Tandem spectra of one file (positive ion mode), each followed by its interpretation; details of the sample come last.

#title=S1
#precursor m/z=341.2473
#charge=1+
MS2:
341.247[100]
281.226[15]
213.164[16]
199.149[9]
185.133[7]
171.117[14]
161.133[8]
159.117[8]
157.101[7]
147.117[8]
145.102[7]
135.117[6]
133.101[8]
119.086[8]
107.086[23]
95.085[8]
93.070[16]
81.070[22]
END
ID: The ion is best explained as C23H33O2+. RT = 275 s.
Peak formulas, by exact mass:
- m/z 81.070 C6H9+
- m/z 93.070 C7H9+
- m/z 95.085 C7H11+
- m/z 107.086 C8H11+
- m/z 119.086 C9H11+
- m/z 133.101 C10H13+
- m/z 135.117 C10H15+
- m/z 145.102 C11H13+ (C12H20O2 lost)
- m/z 147.117 C11H15+ (C12H18O2 lost)
- m/z 157.101 C12H13+ (C11H20O2 lost)
- m/z 159.117 C12H15+ (C11H18O2 lost)
- m/z 161.133 C12H17+ (C11H16O2 lost)
- m/z 171.117 C13H15+ (C10H18O2 lost)
- m/z 185.133 C14H17+ (C9H16O2 lost)
- m/z 199.149 C15H19+ (C8H14O2 lost)
- m/z 213.164 C16H21+ (C7H12O2 lost)
- m/z 281.226 C21H29+ (C2H4O2 lost)
- m/z 341.247 precursor

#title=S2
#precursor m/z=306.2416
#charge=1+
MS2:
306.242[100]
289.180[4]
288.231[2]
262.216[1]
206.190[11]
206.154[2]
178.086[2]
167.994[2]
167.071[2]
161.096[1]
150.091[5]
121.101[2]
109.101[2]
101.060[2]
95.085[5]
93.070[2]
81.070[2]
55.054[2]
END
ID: Ion formula probably C19H32NO2+. Confidence 0.53. RT = 276 s.
Peak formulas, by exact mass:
- m/z 55.054 C4H7+
- m/z 81.070 C6H9+
- m/z 93.070 C7H9+
- m/z 95.085 C7H11+
- m/z 101.060 C5H9O2+
- m/z 109.101 C8H13+ (C11H19NO2 lost)
- m/z 121.101 C9H13+ (C10H19NO2 lost)
- m/z 150.091 C9H12NO+ (C10H20O lost)
- m/z 161.096 C11H13O+ (C8H19NO lost)
- m/z 178.086 C10H12NO2+ (C9H20 lost)
- m/z 206.154 C13H20NO+ (C6H12O lost)
- m/z 206.190 C14H24N+ (C5H8O2 lost)
- m/z 262.216 C17H28NO+ (C2H4O lost)
- m/z 306.242 precursor

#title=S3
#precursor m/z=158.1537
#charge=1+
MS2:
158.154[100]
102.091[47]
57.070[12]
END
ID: Likely formula C9H19NO ([M+H]+, ion C9H20NO+). Confidence 0.98. RT = 277 s.
Peak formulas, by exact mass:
- m/z 57.070 C4H9+ (C5H11NO lost)
- m/z 102.091 C5H12NO+ (C4H8 lost)
- m/z 158.154 precursor

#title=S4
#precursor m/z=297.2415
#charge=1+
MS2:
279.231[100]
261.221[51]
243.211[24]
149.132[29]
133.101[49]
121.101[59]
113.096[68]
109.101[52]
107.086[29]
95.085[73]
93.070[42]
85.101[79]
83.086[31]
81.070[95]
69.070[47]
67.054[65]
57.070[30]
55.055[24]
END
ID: Ion formula C18H33O3+; adduct and structure open. Confidence 1.00. RT = 277 s.
Peak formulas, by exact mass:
- m/z 55.055 C4H7+
- m/z 57.070 C4H9+
- m/z 67.054 C5H7+
- m/z 69.070 C5H9+
- m/z 81.070 C6H9+
- m/z 83.086 C6H11+
- m/z 85.101 C6H13+
- m/z 93.070 C7H9+
- m/z 95.085 C7H11+
- m/z 107.086 C8H11+ (C10H22O3 lost)
- m/z 109.101 C8H13+ (C10H20O3 lost)
- m/z 113.096 C7H13O+ (C11H20O2 lost)
- m/z 121.101 C9H13+ (C9H20O3 lost)
- m/z 133.101 C10H13+ (C8H20O3 lost)
- m/z 149.132 C11H17+ (C7H16O3 lost)
- m/z 243.211 C18H27+ (3 H2O lost)
- m/z 261.221 C18H29O+ (2 H2O lost)
- m/z 279.231 C18H31O2+ (H2O lost)

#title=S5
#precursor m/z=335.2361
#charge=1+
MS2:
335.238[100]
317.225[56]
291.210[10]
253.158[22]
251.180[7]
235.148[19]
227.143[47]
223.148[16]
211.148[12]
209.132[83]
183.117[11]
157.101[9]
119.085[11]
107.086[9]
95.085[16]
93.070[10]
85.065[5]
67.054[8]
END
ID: Ion formula probably C24H31O+. Possibly formed in the source. Confidence 0.85. RT = 278 s.
Peak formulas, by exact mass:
- m/z 67.054 C5H7+
- m/z 85.065 C5H9O+
- m/z 93.070 C7H9+
- m/z 95.085 C7H11+
- m/z 107.086 C8H11+
- m/z 119.085 C9H11+
- m/z 157.101 C12H13+ (C12H18O lost)
- m/z 183.117 C14H15+ (C10H16O lost)
- m/z 209.132 C16H17+ (C8H14O lost)
- m/z 211.148 C16H19+ (C8H12O lost)
- m/z 223.148 C17H19+ (C7H12O lost)
- m/z 227.143 C16H19O+ (C8H12 lost)
- m/z 235.148 C18H19+ (C6H12O lost)
- m/z 253.158 C18H21O+ (C6H10 lost)
- m/z 291.210 C22H27+ (C2H4O lost)
- m/z 317.225 C24H29+ (H2O lost)
- m/z 335.238 precursor

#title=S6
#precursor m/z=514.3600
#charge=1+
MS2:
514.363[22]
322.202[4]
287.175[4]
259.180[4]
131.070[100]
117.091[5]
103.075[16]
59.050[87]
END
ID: Likely formula C24H48O10 ([M+NH4]+, ion C24H52NO10+). Confidence 0.98. RT = 278 s.
Structure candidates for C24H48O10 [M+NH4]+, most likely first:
- CC(O)COC(C)COC(C)COC(C)COC(C)COC(C)COC(C)COC(C)C(=O)O (in silico) (0.16)
- CC(O)COC(C)COC(C)COC(C)C(=O)OC(C)COC(C)COC(C)COC(C)CO (0.08)
- CC(O)COC(C)COC(C)COC(C)COC(C)COC(C)COC(C)COCCC(=O)O (0.04)
- none of these (0.72)
Peak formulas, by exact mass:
- m/z 59.050 C3H7O+
- m/z 103.075 C5H11O2+
- m/z 117.091 C6H13O2+
- m/z 131.070 C6H11O3+
- m/z 514.363 precursor

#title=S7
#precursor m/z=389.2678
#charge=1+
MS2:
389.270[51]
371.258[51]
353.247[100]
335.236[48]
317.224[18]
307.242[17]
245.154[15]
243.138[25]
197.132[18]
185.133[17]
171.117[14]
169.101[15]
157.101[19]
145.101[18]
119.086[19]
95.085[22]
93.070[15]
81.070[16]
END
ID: Ion formula C24H37O4+; adduct and structure open. Likely class: Steroids and steroid derivatives. Confidence 1.00. RT = 279 s.
Peak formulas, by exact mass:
- m/z 81.070 C6H9+
- m/z 93.070 C7H9+
- m/z 95.085 C7H11+
- m/z 119.086 C9H11+
- m/z 145.101 C11H13+
- m/z 157.101 C12H13+
- m/z 169.101 C13H13+
- m/z 171.117 C13H15+
- m/z 185.133 C14H17+
- m/z 197.132 C15H17+ (C9H20O4 lost)
- m/z 243.138 C16H19O2+ (C8H18O2 lost)
- m/z 245.154 C16H21O2+ (C8H16O2 lost)
- m/z 307.242 C23H31+ (CH6O4 lost)
- m/z 335.236 C24H31O+ (3 H2O lost)
- m/z 353.247 C24H33O2+ (2 H2O lost)
- m/z 371.258 C24H35O3+ (H2O lost)
- m/z 389.270 precursor

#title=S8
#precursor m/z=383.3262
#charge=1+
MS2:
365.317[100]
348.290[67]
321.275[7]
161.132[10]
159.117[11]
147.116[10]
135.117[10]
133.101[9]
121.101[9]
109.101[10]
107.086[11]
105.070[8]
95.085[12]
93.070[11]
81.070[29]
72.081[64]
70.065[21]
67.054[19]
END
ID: Likely formula C22H42N2O3 ([M+H]+, ion C22H43N2O3+). Confidence 0.96. RT = 279 s.
Peak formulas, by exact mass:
- m/z 67.054 C5H7+
- m/z 70.065 C4H8N+
- m/z 72.081 C4H10N+
- m/z 81.070 C6H9+
- m/z 93.070 C7H9+
- m/z 95.085 C7H11+
- m/z 105.070 C8H9+
- m/z 107.086 C8H11+
- m/z 109.101 C8H13+
- m/z 121.101 C9H13+
- m/z 133.101 C10H13+
- m/z 135.117 C10H15+
- m/z 147.116 C11H15+
- m/z 159.117 C12H15+
- m/z 161.132 C12H17+
- m/z 348.290 C22H38NO2+ (H2O + NH3 lost)
- m/z 365.317 C22H41N2O2+ (H2O lost)

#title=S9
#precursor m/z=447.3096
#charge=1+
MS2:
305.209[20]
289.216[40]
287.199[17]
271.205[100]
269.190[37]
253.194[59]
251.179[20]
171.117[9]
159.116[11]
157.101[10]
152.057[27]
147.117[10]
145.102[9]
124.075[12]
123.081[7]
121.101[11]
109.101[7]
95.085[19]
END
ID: Ion formula C27H43O5+; adduct and structure open. Likely class: Steroids and steroid derivatives. Confidence 0.99. RT = 279 s.
Peak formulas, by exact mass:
- m/z 95.085 C7H11+
- m/z 109.101 C8H13+
- m/z 121.101 C9H13+
- m/z 123.081 C8H11O+
- m/z 145.102 C11H13+
- m/z 147.117 C11H15+
- m/z 157.101 C12H13+
- m/z 159.116 C12H15+
- m/z 171.117 C13H15+
- m/z 253.194 C19H25+ (C8H18O5 lost)
- m/z 269.190 C19H25O+ (C8H18O4 lost)
- m/z 271.205 C19H27O+ (C8H16O4 lost)
- m/z 287.199 C19H27O2+ (C8H16O3 lost)
- m/z 289.216 C19H29O2+ (C8H14O3 lost)

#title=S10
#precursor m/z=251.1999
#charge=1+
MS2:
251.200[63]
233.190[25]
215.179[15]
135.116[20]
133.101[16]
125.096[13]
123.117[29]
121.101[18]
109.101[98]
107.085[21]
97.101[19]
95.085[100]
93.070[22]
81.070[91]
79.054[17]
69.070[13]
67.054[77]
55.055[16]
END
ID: Ion formula C16H27O2+; adduct and structure open. Likely class: Fatty Acyls. Confidence 1.00. RT = 280 s.
Peak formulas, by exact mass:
- m/z 55.055 C4H7+ (C12H20O2 lost)
- m/z 67.054 C5H7+ (C11H20O2 lost)
- m/z 69.070 C5H9+ (C11H18O2 lost)
- m/z 79.054 C6H7+ (C10H20O2 lost)
- m/z 81.070 C6H9+ (C10H18O2 lost)
- m/z 93.070 C7H9+ (C9H18O2 lost)
- m/z 95.085 C7H11+ (C9H16O2 lost)
- m/z 97.101 C7H13+ (C9H14O2 lost)
- m/z 107.085 C8H11+ (C8H16O2 lost)
- m/z 109.101 C8H13+ (C8H14O2 lost)
- m/z 121.101 C9H13+ (C7H14O2 lost)
- m/z 123.117 C9H15+ (C7H12O2 lost)
- m/z 125.096 C8H13O+ (C8H14O lost)
- m/z 133.101 C10H13+ (C6H14O2 lost)
- m/z 135.116 C10H15+ (C6H12O2 lost)
- m/z 215.179 C16H23+ (2 H2O lost)
- m/z 233.190 C16H25O+ (H2O lost)
- m/z 251.200 precursor

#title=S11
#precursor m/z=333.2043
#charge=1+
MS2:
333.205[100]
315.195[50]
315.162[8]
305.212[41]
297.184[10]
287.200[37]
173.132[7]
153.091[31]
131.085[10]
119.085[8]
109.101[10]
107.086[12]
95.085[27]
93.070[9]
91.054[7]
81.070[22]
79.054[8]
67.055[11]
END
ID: Ion formula probably C20H29O4+. Confidence 0.80. RT = 281 s.
Peak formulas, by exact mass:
- m/z 67.055 C5H7+
- m/z 79.054 C6H7+
- m/z 81.070 C6H9+
- m/z 91.054 C7H7+
- m/z 93.070 C7H9+
- m/z 95.085 C7H11+
- m/z 107.086 C8H11+
- m/z 109.101 C8H13+
- m/z 119.085 C9H11+
- m/z 131.085 C10H11+
- m/z 153.091 C9H13O2+ (C11H16O2 lost)
- m/z 173.132 C13H17+ (C7H12O4 lost)
- m/z 287.200 C19H27O2+ (CH2O2 lost)
- m/z 297.184 C20H25O2+ (2 H2O lost)
- m/z 305.212 C19H29O3+ (CO lost)
- m/z 315.195 C20H27O3+ (H2O lost)
- m/z 333.205 precursor

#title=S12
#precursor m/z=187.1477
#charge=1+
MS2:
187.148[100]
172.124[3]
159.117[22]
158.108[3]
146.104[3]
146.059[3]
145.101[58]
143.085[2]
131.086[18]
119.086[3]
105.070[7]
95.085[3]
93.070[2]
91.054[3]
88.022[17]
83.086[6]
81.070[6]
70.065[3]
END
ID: Ion formula C14H19+; adduct and structure open. Confidence 1.00. RT = 281 s.
Peak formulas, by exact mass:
- m/z 81.070 C6H9+ (C8H10 lost)
- m/z 83.086 C6H11+ (C8H8 lost)
- m/z 91.054 C7H7+ (C7H12 lost)
- m/z 93.070 C7H9+ (C7H10 lost)
- m/z 95.085 C7H11+ (C7H8 lost)
- m/z 105.070 C8H9+ (C6H10 lost)
- m/z 119.086 C9H11+ (C5H8 lost)
- m/z 131.086 C10H11+ (C4H8 lost)
- m/z 143.085 C11H11+ (C3H8 lost)
- m/z 145.101 C11H13+ (C3H6 lost)
- m/z 159.117 C12H15+ (C2H4 lost)
- m/z 187.148 precursor

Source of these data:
Organism: Mus musculus
Instrument: Q Exactive
Time: necropsy
Treatment: MV
Extract: methanol-water (1:1)
Sleep: sleep deprivation
Latitude and longitude as deposited: 42.06 N, 87.67 W
Material: stool
Strain: C57BL/6N
Method: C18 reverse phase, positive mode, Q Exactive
Data set: ONR Primary - Stool
Repository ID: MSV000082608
